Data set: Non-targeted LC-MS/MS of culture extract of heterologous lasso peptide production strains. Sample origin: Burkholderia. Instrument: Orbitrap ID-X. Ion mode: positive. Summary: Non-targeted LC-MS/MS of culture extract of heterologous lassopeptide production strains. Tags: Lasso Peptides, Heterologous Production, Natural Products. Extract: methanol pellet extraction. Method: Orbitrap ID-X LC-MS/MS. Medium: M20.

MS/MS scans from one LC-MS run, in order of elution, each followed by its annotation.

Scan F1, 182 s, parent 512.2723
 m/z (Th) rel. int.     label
   70.065       347  C4H8N+
   74.906        32
   86.096        46 C5H12N+
  127.087       179 C6H11N2O+
  140.909        32
  155.081       116 C7H11N2O2+
  245.114       999 C10H17N2O5+
  254.095        34
  416.378        34
C23H38N5O8+; most likely C23H37N5O8 as [M+H]+. No structure assigned. Likely class: Polypeptides. Estimated probability 0.99.
Chance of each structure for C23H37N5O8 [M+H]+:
CC(C)CC(NC(=O)C1CCCN1C(=O)CN)C(=O)N1CCCC1C(=O)NC(CCC(=O)O)C(=O)O (in silico) 0.10
CCC(C)C(NC(=O)C1CCCN1C(=O)CN)C(=O)N1CCCC1C(=O)NC(CCC(=O)O)C(=O)O (in silico) 0.03
not listed 0.87

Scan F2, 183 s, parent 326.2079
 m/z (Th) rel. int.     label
   70.065       999  C4H8N+
   84.044        39
   86.096        73 C5H12N+
  116.071       211 C5H10NO2+
  183.150       375 C10H19N2O+ (loss of C6H9NO3)
  211.144        49 C11H19N2O2+ (loss of C5H9NO2)
  229.155        31
C16H28N3O4+; most likely C16H27N3O4 as [M+H]+. No structure assigned. Estimated probability 0.97.
Chance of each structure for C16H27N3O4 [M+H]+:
Pro-Ile-Pro, CCC(C)C(NC(=O)C1CCCN1)C(=O)N1CCCC1C(=O)O 0.15
Ile-Pro-Pro, CCC(C)C(N)C(=O)N1CCCC1C(=O)N1CCCC1C(=O)O 0.08
Pro-Leu-Pro, CC(C)CC(NC(=O)C1CCCN1)C(=O)N1CCCC1C(=O)O 0.07
not listed 0.70

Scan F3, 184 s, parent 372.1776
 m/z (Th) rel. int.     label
   70.065        58  C4H8N+
   71.093        37
   76.039        38
   84.044       999 C4H6NO+
   85.029        33
   86.096       547 C5H12N+
   89.060        34
  102.055       390 C4H8NO2+
  129.055        38
  129.066        94 C5H9N2O2+
  130.050       577 C5H8NO3+
  136.061        75
  141.066        49 C6H9N2O2+
  148.061       777 C5H10NO4+
  197.129       405 C10H17N2O2+ (loss of C6H9NO5)
  225.125        41
  236.034        37
  277.750        34
  327.083        40
C16H26N3O7+; most likely C16H25N3O7 as [M+H]+. No structure assigned. Likely class: Polypeptides. Estimated probability 0.93.
Chance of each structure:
CC(C)CC(NC(=O)C1CCC(=O)N1)C(=O)NC(CCC(=O)O)C(=O)O as [M+H]+ (in silico) 0.15
Glu-Leu-Glu, CC(C)CC(NC(=O)C(N)CCC(=O)O)C(=O)NC(CCC(=O)O)C(=O)O as [M+H-H2O]+ 0.10
not listed 0.75
